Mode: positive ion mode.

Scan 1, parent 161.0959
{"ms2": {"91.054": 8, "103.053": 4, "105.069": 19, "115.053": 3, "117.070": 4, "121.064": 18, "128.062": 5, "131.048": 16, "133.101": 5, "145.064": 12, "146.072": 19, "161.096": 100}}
The ion is C11H13O+. (p = 1.00). Observed at 9.1 min.
Fragment ions: 91.054 C7H7+; 103.053 C8H7+; 105.069 C8H9+; 115.053 C9H7+; 117.070 C9H9+; 121.064 C8H9O+; 128.062 C10H8+•; 131.048 C9H7O+; 133.101 C10H13+; 145.064 C10H9O+; 146.072 C10H10O+•; 161.096 C11H13O+ (precursor)

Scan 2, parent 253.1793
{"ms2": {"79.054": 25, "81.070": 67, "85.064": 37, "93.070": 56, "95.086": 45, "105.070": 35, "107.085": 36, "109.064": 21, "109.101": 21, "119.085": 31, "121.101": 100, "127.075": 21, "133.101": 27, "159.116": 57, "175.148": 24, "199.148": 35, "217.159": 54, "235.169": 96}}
Ion C15H25O3+, likely [M+H]+ of C15H24O3; structure open. (p = 0.93). Observed at 9.2 min.
Fragment ions: 79.054 C6H7+; 81.070 C6H9+; 85.064 C5H9O+; 93.070 C7H9+; 95.086 C7H11+; 105.070 C8H9+; 107.085 C8H11+; 109.064 C7H9O+; 109.101 C8H13+; 119.085 C9H11+; 121.101 C9H13+; 127.075 C7H11O2+; 133.101 C10H13+; 159.116 C12H15+; 175.148 C13H19+; 199.148 C15H19+; 217.159 C15H21O+; 235.169 C15H23O2+
Candidates for C15H24O3 [M+H]+, with the chance of each: 0.15 tricinonoic acid, C=C(C=CC(CCC(C)=O)C(C)C)CCC(=O)O; 0.08 7-methylidene-10-oxo-4-propan-2-ylundec-5-enoic acid, C=C(C=CC(CCC(=O)O)C(C)C)CCC(C)=O; 0.77 none of these

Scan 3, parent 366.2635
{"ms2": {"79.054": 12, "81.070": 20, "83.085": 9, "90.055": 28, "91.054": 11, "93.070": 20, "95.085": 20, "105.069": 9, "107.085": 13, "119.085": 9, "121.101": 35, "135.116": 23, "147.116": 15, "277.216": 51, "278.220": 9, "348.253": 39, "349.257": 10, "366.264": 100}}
The ion is C21H36NO4+. (p = 0.99). Observed at 10.3 min.
Fragment ions: 79.054 C6H7+; 81.070 C6H9+; 83.085 C6H11+; 90.055 C3H8NO2+; 91.054 C7H7+; 93.070 C7H9+; 95.085 C7H11+; 105.069 C8H9+; 107.085 C8H11+; 119.085 C9H11+; 121.101 C9H13+; 135.116 C10H15+; 147.116 C11H15+; 277.216 C18H29O2+; 348.253 C21H34NO3+; 366.264 C21H36NO4+ (precursor)

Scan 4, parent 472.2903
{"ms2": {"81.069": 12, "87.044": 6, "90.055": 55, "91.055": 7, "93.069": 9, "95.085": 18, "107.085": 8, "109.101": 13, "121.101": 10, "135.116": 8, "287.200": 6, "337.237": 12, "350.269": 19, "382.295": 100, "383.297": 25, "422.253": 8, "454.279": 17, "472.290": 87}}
The ion is C24H42NO8+. (p = 0.94). Observed at 9.3 min.
Fragment ions: 81.069 C6H9+; 87.044 C4H7O2+; 90.055 C3H8NO2+; 93.069 C7H9+; 95.085 C7H11+; 107.085 C8H11+; 109.101 C8H13+; 121.101 C9H13+; 135.116 C10H15+; 337.237 C20H33O4+; 350.269 C21H36NO3+; 382.295 C22H40NO4+; 422.253 C23H36NO6+; 454.279 C24H40NO7+; 472.290 C24H42NO8+ (precursor)

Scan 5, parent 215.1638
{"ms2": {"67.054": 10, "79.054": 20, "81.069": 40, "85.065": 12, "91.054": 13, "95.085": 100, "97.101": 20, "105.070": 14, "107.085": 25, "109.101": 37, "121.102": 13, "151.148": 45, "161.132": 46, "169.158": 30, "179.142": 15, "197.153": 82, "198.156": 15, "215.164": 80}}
Ion C12H23O3+, likely [M+H]+ of C12H22O3; structure open. (p = 0.86). Observed at 8.3 min.
Fragment ions: 67.054 C5H7+; 79.054 C6H7+; 81.069 C6H9+; 85.065 C5H9O+; 91.054 C7H7+; 95.085 C7H11+; 97.101 C7H13+; 105.070 C8H9+; 107.085 C8H11+; 109.101 C8H13+; 121.102 C9H13+; 151.148 C11H19+; 161.132 C12H17+; 169.158 C11H21O+; 179.142 C12H19O+; 197.153 C12H21O2+; 215.164 C12H23O3+ (precursor)

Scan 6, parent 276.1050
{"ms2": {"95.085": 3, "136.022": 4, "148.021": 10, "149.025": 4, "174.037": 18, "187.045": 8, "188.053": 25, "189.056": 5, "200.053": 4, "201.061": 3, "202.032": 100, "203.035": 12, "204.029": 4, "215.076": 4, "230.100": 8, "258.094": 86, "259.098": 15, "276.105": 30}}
Ion C15H18NO2S+, likely [M+H]+ of C15H17NO2S; structure open. (p = 0.99). Observed at 9.5 min.
Fragment ions: 136.022 C7H6NS+; 148.021 C8H6NS+; 174.037 C10H8NS+; 188.053 C11H10NS+; 202.032 C11H8NOS+; 230.100 C14H16NS+; 258.094 C15H16NOS+; 276.105 C15H18NO2S+ (precursor)

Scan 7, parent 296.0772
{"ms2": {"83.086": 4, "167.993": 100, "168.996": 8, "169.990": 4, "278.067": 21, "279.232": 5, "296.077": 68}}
Ion C14H18NO2S2+, likely [M+H]+ of C14H17NO2S2; structure open. (p = 0.96). Observed at 10.3 min.
Fragment ions: 83.086 C6H11+; 167.993 C7H6NS2+; 278.067 C14H16NOS2+; 296.077 C14H18NO2S2+ (precursor)
Candidates for C14H17NO2S2 [M+H]+, with the chance of each: 0.23 O=C(O)CCCCCCSc1nc2ccccc2s1 (in silico); 0.77 none of these

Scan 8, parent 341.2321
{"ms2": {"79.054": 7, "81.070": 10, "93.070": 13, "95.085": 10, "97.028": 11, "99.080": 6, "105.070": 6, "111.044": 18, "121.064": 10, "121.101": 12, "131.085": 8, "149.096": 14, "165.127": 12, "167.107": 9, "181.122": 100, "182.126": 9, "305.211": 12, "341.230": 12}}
The ion is C19H33O5+. (p = 0.97). Observed at 10.5 min.
Fragment ions: 79.054 C6H7+; 81.070 C6H9+; 93.070 C7H9+; 95.085 C7H11+; 97.028 C5H5O2+; 99.080 C6H11O+; 105.070 C8H9+; 111.044 C6H7O2+; 121.064 C8H9O+; 121.101 C9H13+; 131.085 C10H11+; 149.096 C10H13O+; 165.127 C11H17O+; 167.107 C10H15O2+; 181.122 C11H17O2+; 305.211 C19H29O3+; 341.230 C19H33O5+ (precursor)

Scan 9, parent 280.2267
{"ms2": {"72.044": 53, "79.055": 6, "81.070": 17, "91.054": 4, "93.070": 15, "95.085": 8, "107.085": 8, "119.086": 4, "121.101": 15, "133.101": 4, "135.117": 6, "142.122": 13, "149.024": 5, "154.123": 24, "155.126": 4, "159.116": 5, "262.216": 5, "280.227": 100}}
The ion is C17H30NO2+. (p = 0.99). Observed at 9.3 min.
Fragment ions: 72.044 C3H6NO+; 79.055 C6H7+; 81.070 C6H9+; 91.054 C7H7+; 93.070 C7H9+; 95.085 C7H11+; 107.085 C8H11+; 119.086 C9H11+; 121.101 C9H13+; 133.101 C10H13+; 135.117 C10H15+; 142.122 C8H16NO+; 154.123 C9H16NO+; 262.216 C17H28NO+; 280.227 C17H30NO2+ (precursor)

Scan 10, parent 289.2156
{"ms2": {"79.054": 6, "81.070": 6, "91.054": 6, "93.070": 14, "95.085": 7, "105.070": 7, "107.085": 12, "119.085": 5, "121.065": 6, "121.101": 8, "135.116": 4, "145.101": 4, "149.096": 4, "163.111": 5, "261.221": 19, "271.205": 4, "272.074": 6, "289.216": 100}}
The ion is C19H29O2+. (p = 1.00). Observed at 9.5 min.
Fragment ions: 79.054 C6H7+; 81.070 C6H9+; 91.054 C7H7+; 93.070 C7H9+; 95.085 C7H11+; 105.070 C8H9+; 107.085 C8H11+; 119.085 C9H11+; 121.065 C8H9O+; 121.101 C9H13+; 135.116 C10H15+; 145.101 C11H13+; 149.096 C10H13O+; 163.111 C11H15O+; 261.221 C18H29O+; 271.205 C19H27O+; 289.216 C19H29O2+ (precursor)

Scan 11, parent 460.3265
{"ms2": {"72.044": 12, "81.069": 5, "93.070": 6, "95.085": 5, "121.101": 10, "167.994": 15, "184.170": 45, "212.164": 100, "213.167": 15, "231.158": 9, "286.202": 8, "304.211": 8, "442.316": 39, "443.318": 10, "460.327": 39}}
Formula only (level 4): C24H45NO7, [M+H]+. Observed at 9.2 min.
Fragment ions: 72.044 C3H6NO+; 81.069 C6H9+; 93.070 C7H9+; 95.085 C7H11+; 121.101 C9H13+; 184.170 C11H22NO+; 212.164 C12H22NO2+; 231.158 C12H23O4+; 304.211 C15H30NO5+; 442.316 C24H44NO6+; 460.327 C24H46NO7+ (precursor)

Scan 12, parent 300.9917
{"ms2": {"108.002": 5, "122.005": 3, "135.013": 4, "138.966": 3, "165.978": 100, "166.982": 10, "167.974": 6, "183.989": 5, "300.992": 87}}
Ion C14H9N2S3+, likely [M+H]+ of C14H8N2S3; structure open. (p = 0.97). Observed at 10.5 min.
Fragment ions: 165.978 C7H4NS2+; 300.992 C14H9N2S3+ (precursor)
Candidates for C14H8N2S3 [M+H]+, with the chance of each: 0.28 2-(1,3-benzothiazol-2-ylsulfanyl)-1,3-benzothiazole, c1ccc2sc(Sc3nc4ccccc4s3)nc2c1; 0.06 1-isothiocyanato-4-(4-isothiocyanatophenyl)sulfanylbenzene, S=C=Nc1ccc(Sc2ccc(N=C=S)cc2)cc1; 0.66 none of these

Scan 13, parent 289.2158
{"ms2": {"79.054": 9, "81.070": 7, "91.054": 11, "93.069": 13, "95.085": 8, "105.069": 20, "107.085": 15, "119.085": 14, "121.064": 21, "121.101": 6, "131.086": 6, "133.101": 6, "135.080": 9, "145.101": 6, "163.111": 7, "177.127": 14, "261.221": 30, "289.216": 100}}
The ion is C19H29O2+. (p = 1.00). Observed at 10.3 min.
Fragment ions: 79.054 C6H7+; 81.070 C6H9+; 91.054 C7H7+; 93.069 C7H9+; 95.085 C7H11+; 105.069 C8H9+; 107.085 C8H11+; 119.085 C9H11+; 121.064 C8H9O+; 121.101 C9H13+; 131.086 C10H11+; 133.101 C10H13+; 135.080 C9H11O+; 145.101 C11H13+; 163.111 C11H15O+; 177.127 C12H17O+; 261.221 C18H29O+; 289.216 C19H29O2+ (precursor)

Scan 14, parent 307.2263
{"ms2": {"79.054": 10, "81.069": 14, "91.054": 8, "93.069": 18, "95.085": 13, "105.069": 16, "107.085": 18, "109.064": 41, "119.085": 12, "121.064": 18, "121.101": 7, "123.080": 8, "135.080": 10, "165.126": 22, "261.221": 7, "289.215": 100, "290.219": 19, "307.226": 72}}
The ion is C19H31O3+. (p = 1.00). Observed at 9.0 min.
Fragment ions: 79.054 C6H7+; 81.069 C6H9+; 91.054 C7H7+; 93.069 C7H9+; 95.085 C7H11+; 105.069 C8H9+; 107.085 C8H11+; 109.064 C7H9O+; 119.085 C9H11+; 121.064 C8H9O+; 121.101 C9H13+; 123.080 C8H11O+; 135.080 C9H11O+; 165.126 C11H17O+; 261.221 C18H29O+; 289.215 C19H29O2+; 307.226 C19H31O3+ (precursor)

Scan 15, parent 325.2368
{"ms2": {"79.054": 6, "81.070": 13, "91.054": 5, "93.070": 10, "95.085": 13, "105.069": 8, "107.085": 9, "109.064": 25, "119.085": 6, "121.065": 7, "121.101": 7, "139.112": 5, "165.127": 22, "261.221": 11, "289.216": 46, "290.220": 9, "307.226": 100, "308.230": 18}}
Ion C19H33O4+, likely [M+H]+ of C19H32O4; structure open. (p = 0.94). Observed at 9.4 min.
Fragment ions: 79.054 C6H7+; 81.070 C6H9+; 91.054 C7H7+; 93.070 C7H9+; 95.085 C7H11+; 105.069 C8H9+; 107.085 C8H11+; 109.064 C7H9O+; 119.085 C9H11+; 121.065 C8H9O+; 121.101 C9H13+; 139.112 C9H15O+; 165.127 C11H17O+; 261.221 C18H29O+; 289.216 C19H29O2+; 307.226 C19H31O3+

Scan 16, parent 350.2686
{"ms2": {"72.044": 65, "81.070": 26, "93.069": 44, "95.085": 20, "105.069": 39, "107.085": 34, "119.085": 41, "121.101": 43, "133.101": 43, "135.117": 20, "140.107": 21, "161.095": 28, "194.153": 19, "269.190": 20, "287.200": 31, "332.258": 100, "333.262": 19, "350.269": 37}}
The ion is C21H36NO3+. (p = 1.00). Observed at 9.3 min.
Fragment ions: 72.044 C3H6NO+; 81.070 C6H9+; 93.069 C7H9+; 95.085 C7H11+; 105.069 C8H9+; 107.085 C8H11+; 119.085 C9H11+; 121.101 C9H13+; 133.101 C10H13+; 135.117 C10H15+; 140.107 C8H14NO+; 161.095 C11H13O+; 194.153 C12H20NO+; 269.190 C19H25O+; 287.200 C19H27O2+; 332.258 C21H34NO2+; 350.269 C21H36NO3+ (precursor)

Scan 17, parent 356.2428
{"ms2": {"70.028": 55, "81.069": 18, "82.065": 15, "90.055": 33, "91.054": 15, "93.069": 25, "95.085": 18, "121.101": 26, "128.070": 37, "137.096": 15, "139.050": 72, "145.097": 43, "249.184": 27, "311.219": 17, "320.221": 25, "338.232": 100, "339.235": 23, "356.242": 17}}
Ion C19H34NO5+, likely [M+H]+ of C19H33NO5; structure open. (p = 0.93). Observed at 9.2 min.
Fragment ions: 70.028 C3H4NO+; 81.069 C6H9+; 82.065 C5H8N+; 90.055 C3H8NO2+; 91.054 C7H7+; 93.069 C7H9+; 95.085 C7H11+; 121.101 C9H13+; 128.070 C6H10NO2+; 137.096 C9H13O+; 249.184 C16H25O2+; 320.221 C19H30NO3+; 338.232 C19H32NO4+; 356.242 C19H34NO5+ (precursor)

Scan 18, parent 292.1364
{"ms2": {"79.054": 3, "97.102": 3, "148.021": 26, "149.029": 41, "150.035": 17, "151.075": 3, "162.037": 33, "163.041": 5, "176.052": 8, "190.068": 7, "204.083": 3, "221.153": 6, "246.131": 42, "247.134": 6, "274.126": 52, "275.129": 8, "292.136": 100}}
Ion C16H22NO2S+, likely [M+H]+ of C16H21NO2S; structure open. Class: Benzothiazoles. (p = 0.95). Observed at 10.4 min.
Fragment ions: 79.054 C6H7+; 97.102 C7H13+; 148.021 C8H6NS+; 149.029 C8H7NS+•; 151.075 C9H11O2+; 162.037 C9H8NS+; 176.052 C10H10NS+; 190.068 C11H12NS+; 204.083 C12H14NS+; 221.153 C14H21O2+; 246.131 C15H20NS+; 274.126 C16H20NOS+; 292.136 C16H22NO2S+ (precursor)
Candidates for C16H21NO2S [M+H]+, with the chance of each: 0.22 O=C(O)CCCCCCCCc1nc2ccccc2s1 (in silico); 0.78 none of these

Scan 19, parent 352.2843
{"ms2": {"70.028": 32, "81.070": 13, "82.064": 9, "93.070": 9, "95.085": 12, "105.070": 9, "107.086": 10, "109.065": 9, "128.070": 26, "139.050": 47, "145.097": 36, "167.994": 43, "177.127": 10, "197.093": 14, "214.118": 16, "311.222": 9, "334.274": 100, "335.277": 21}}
The ion is C21H38NO3+. (p = 0.99). Observed at 9.2 min.
Fragment ions: 70.028 C3H4NO+; 81.070 C6H9+; 82.064 C5H8N+; 93.070 C7H9+; 95.085 C7H11+; 105.070 C8H9+; 107.086 C8H11+; 109.065 C7H9O+; 128.070 C6H10NO2+; 177.127 C12H17O+; 334.274 C21H36NO2+

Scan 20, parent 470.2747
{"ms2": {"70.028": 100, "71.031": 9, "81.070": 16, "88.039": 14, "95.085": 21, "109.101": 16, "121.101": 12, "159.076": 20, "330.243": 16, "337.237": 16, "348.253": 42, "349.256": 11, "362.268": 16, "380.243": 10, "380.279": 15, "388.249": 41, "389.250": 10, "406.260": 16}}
Tentative composition C24H40NO8+. (p = 0.80). Observed at 10.0 min.
Fragment ions: 70.028 C3H4NO+; 81.070 C6H9+; 88.039 C3H6NO2+; 95.085 C7H11+; 109.101 C8H13+; 121.101 C9H13+; 330.243 C21H32NO2+; 337.237 C20H33O4+; 348.253 C21H34NO3+; 362.268 C22H36NO3+; 380.243 C21H34NO5+; 380.279 C22H38NO4+; 388.249 C23H34NO4+

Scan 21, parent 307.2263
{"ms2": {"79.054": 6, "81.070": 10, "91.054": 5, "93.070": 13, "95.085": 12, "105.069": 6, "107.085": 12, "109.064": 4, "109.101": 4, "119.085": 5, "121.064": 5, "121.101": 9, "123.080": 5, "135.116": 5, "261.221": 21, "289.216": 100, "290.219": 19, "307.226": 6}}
The ion is C19H31O3+. (p = 1.00). Observed at 9.5 min.
Fragment ions: 79.054 C6H7+; 81.070 C6H9+; 91.054 C7H7+; 93.070 C7H9+; 95.085 C7H11+; 105.069 C8H9+; 107.085 C8H11+; 109.064 C7H9O+; 109.101 C8H13+; 119.085 C9H11+; 121.064 C8H9O+; 121.101 C9H13+; 123.080 C8H11O+; 135.116 C10H15+; 261.221 C18H29O+; 289.216 C19H29O2+; 307.226 C19H31O3+ (precursor)

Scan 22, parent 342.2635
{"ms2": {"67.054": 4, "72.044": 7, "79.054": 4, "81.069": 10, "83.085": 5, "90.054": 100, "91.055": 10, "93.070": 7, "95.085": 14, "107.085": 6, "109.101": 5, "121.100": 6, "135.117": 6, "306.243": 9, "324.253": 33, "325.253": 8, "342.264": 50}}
The ion is C19H36NO4+. (p = 1.00). Observed at 9.3 min.
Fragment ions: 72.044 C3H6NO+; 79.054 C6H7+; 81.069 C6H9+; 83.085 C6H11+; 90.054 C3H8NO2+; 93.070 C7H9+; 95.085 C7H11+; 107.085 C8H11+; 109.101 C8H13+; 121.100 C9H13+; 135.117 C10H15+; 306.243 C19H32NO2+; 324.253 C19H34NO3+; 342.264 C19H36NO4+ (precursor)

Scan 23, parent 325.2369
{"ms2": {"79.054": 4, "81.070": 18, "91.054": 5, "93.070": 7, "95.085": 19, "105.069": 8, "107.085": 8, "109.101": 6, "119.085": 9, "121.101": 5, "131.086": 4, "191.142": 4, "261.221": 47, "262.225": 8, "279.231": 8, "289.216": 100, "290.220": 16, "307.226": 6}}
Ion C19H33O4+, likely [M+H]+ of C19H32O4; structure open. (p = 0.93). Observed at 9.8 min.
Fragment ions: 79.054 C6H7+; 81.070 C6H9+; 91.054 C7H7+; 93.070 C7H9+; 95.085 C7H11+; 105.069 C8H9+; 107.085 C8H11+; 109.101 C8H13+; 119.085 C9H11+; 121.101 C9H13+; 131.086 C10H11+; 191.142 C13H19O+; 261.221 C18H29O+; 279.231 C18H31O2+; 289.216 C19H29O2+; 307.226 C19H31O3+

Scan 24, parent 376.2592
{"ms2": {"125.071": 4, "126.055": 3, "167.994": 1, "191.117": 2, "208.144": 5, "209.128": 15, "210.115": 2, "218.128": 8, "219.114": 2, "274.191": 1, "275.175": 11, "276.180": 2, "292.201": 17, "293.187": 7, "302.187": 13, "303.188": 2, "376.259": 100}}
The ion is C21H34N3O3+. (p = 0.94). Observed at 9.5 min.
Fragment ions: 125.071 C6H9N2O+; 126.055 C6H8NO2+; 191.117 C11H15N2O+; 208.144 C11H18N3O+; 209.128 C11H17N2O2+; 218.128 C12H16N3O+; 274.191 C16H24N3O+; 275.175 C16H23N2O2+; 292.201 C16H26N3O2+; 376.259 C21H34N3O3+ (precursor)

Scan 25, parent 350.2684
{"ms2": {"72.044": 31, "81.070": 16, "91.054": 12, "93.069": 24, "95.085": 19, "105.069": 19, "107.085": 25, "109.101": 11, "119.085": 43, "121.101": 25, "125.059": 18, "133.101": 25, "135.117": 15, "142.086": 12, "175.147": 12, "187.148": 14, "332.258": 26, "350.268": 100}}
Ion C21H36NO3+, likely [M+H]+ of C21H35NO3; structure open. (p = 0.92). Observed at 10.1 min.
Fragment ions: 72.044 C3H6NO+; 81.070 C6H9+; 91.054 C7H7+; 93.069 C7H9+; 95.085 C7H11+; 105.069 C8H9+; 107.085 C8H11+; 109.101 C8H13+; 119.085 C9H11+; 121.101 C9H13+; 125.059 C7H9O2+; 133.101 C10H13+; 135.117 C10H15+; 142.086 C7H12NO2+; 175.147 C13H19+; 187.148 C14H19+; 332.258 C21H34NO2+; 350.268 C21H36NO3+ (precursor)

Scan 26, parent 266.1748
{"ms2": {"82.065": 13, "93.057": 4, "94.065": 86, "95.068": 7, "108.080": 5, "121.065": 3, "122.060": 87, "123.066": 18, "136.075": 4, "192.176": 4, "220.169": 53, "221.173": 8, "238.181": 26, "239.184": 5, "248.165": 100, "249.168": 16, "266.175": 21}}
Ion C15H24NO3+, likely [M+H]+ of C15H23NO3; structure open. (p = 0.98). Observed at 9.1 min.
Fragment ions: 82.065 C5H8N+; 94.065 C6H8N+; 108.080 C7H10N+; 122.060 C7H8NO+; 136.075 C8H10NO+; 220.169 C14H22NO+; 238.181 C14H24NO2+; 248.165 C15H22NO2+; 266.175 C15H24NO3+ (precursor)

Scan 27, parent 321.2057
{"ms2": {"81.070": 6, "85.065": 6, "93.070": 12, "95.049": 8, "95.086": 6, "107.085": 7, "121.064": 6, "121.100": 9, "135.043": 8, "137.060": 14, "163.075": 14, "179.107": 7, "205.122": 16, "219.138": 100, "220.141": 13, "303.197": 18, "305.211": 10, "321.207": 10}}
The ion is C19H29O4+. (p = 1.00). Observed at 9.5 min.
Fragment ions: 81.070 C6H9+; 85.065 C5H9O+; 93.070 C7H9+; 95.049 C6H7O+; 95.086 C7H11+; 107.085 C8H11+; 121.064 C8H9O+; 121.100 C9H13+; 135.043 C8H7O2+; 137.060 C8H9O2+; 163.075 C10H11O2+; 179.107 C11H15O2+; 205.122 C13H17O2+; 219.138 C14H19O2+; 321.207 C19H29O4+ (precursor)

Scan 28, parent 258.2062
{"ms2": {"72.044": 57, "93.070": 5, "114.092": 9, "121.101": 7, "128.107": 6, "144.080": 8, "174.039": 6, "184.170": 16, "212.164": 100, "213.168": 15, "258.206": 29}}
Ion C14H28NO3+, likely [M+H]+ of C14H27NO3; structure open. Class: Fatty Acyls. (p = 0.98). Observed at 8.9 min.
Fragment ions: 72.044 C3H6NO+; 93.070 C7H9+; 114.092 C6H12NO+; 121.101 C9H13+; 128.107 C7H14NO+; 184.170 C11H22NO+; 212.164 C12H22NO2+; 258.206 C14H28NO3+ (precursor)
Candidates for C14H27NO3 [M+H]+, with the chance of each: 0.17 CCOC(=O)CCCCCCCCC(=O)N(C)C (in silico); 0.83 none of these

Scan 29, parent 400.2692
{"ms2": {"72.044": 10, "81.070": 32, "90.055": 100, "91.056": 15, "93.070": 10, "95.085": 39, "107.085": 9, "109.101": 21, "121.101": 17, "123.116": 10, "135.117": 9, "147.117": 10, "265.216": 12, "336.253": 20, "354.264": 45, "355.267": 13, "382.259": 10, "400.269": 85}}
Ion C21H38NO6+, likely [M+H]+ of C21H37NO6; structure open. (p = 0.82). Observed at 9.2 min.
Fragment ions: 72.044 C3H6NO+; 81.070 C6H9+; 90.055 C3H8NO2+; 93.070 C7H9+; 95.085 C7H11+; 107.085 C8H11+; 109.101 C8H13+; 121.101 C9H13+; 123.116 C9H15+; 135.117 C10H15+; 147.117 C11H15+; 265.216 C17H29O2+; 336.253 C20H34NO3+; 354.264 C20H36NO4+; 382.259 C21H36NO5+; 400.269 C21H38NO6+ (precursor)

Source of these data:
Organism or sample type: Burkholderia cenocepacia
Acquired on: impact II
Preparation in this study: Cultures extracted with ethyl acetate or C18 SPE; extracts analysed by UPLC-HRMS/MS on a Bruker impact II in positive mode.
Run details: strain: J2315; medium: M9 minimal medium; extract: C18 SPE; method: positive mode, impact II
Title: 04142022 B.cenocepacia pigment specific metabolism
Tags: Burkholderia cenocepacia, pyomelanin, biotransformation, methylthiolation, SCFM2
MassIVE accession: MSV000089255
